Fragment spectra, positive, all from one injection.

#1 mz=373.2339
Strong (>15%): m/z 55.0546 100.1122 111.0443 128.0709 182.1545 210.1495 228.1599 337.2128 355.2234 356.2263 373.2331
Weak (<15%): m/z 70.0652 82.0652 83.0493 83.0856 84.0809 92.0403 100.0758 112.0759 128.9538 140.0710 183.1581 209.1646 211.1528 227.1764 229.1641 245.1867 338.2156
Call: C18H33N2O6+; most likely C18H32N2O6 as [M+H]+. No structure assigned. RT 22.5 min. Collision energy 53.
Candidates for C18H32N2O6 [M+H]+, with the chance of each: O=C(O)CCCCC(=O)NCCCCCCNC(=O)CCCCC(=O)O: 0.62; none of these: 0.38

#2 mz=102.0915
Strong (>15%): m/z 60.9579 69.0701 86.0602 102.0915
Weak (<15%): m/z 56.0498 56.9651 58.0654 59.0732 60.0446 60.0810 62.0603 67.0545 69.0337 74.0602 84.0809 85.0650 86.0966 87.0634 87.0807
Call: The ion is C5H12NO+. RT 22.5 min. Collision energy 53.

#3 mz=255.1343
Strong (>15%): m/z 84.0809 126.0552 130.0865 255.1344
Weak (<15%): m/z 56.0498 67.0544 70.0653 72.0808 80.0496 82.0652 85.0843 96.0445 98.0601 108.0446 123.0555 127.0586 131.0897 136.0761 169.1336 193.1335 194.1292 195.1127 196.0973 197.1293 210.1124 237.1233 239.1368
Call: The ion is C12H19N2O4+. Class: Carboxylic acids and derivatives. RT 22.5 min. Collision energy 53.
Candidates, with the chance of each: NC(CCCC[n+]1cc(O)cc(CO)c1)C(=O)O as [M]+: 0.12; Pyridosine, Cc1cc(=O)c(O)cn1CCCCC(N)C(=O)O as [M+H]+: 0.10; Cc1c(O)c(=O)ccn1CCCCC(N)C(=O)O as [M+H]+: 0.04; none of these: 0.74

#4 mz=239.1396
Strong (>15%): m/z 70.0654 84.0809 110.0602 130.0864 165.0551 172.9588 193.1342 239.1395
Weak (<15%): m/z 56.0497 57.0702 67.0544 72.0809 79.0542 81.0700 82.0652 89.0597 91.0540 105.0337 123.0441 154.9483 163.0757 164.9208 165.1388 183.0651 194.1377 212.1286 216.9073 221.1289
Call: C12H19N2O3+; most likely C12H18N2O3 as [M+H]+. No structure assigned. Class: Carboxylic acids and derivatives. RT 22.5 min. Collision energy 53.

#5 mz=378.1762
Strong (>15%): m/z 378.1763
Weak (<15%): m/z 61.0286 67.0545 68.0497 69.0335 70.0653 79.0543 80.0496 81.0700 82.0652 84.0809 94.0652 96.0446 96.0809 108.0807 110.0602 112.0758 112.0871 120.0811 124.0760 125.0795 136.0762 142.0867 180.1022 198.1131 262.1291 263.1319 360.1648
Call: Tentative composition C16H28NO9+. RT 22.6 min. Collision energy 53.

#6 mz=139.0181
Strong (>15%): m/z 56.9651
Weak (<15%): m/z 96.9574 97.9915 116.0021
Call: Not annotated. RT 22.6 min. Collision energy 53.

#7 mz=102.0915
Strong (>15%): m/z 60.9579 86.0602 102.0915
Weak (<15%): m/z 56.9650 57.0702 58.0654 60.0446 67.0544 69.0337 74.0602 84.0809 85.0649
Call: The ion is C5H12NO+. RT 22.6 min. Collision energy 53.

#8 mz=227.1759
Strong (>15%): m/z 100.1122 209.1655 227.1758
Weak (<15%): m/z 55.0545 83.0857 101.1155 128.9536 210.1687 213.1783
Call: The ion is C12H23N2O2+. RT 22.6 min. Collision energy 53.

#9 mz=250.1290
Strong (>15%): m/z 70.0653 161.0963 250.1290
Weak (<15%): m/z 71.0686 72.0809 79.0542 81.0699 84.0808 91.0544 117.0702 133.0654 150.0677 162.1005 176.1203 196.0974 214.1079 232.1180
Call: C10H20NO6+; most likely C10H19NO6 as [M+H]+. No structure assigned. RT 22.6 min. Collision energy 53.

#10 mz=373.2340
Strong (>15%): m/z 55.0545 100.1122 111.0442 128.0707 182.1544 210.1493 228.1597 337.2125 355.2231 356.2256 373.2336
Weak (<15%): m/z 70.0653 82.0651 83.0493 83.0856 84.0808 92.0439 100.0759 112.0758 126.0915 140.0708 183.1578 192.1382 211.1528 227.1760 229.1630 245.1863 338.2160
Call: C18H33N2O6+; most likely C18H32N2O6 as [M+H]+. No structure assigned. RT 22.6 min. Collision energy 53.
Candidates for C18H32N2O6 [M+H]+, with the chance of each: O=C(O)CCCCC(=O)NCCCCCCNC(=O)CCCCC(=O)O: 0.62; none of these: 0.38

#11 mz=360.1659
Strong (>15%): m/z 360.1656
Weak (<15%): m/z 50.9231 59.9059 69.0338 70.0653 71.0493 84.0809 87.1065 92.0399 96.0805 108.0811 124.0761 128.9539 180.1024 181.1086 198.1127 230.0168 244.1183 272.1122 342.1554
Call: Tentative composition C16H26NO8+. RT 22.6 min. Collision energy 53.

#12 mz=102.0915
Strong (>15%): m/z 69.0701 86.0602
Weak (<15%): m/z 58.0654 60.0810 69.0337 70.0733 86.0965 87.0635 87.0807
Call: The ion is C5H12NO+. RT 22.6 min. Collision energy 53.

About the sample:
Source given for the study: Mus musculus
MS platform: Thermo Q Exactive Orbitrap
Run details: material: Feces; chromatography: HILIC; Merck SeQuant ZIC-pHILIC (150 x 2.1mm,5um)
Project: Human to mouse microbiota transfer model demonstrates disease-modifying effects of the short-chain fatty acid biotherapy modified microbiota
Repository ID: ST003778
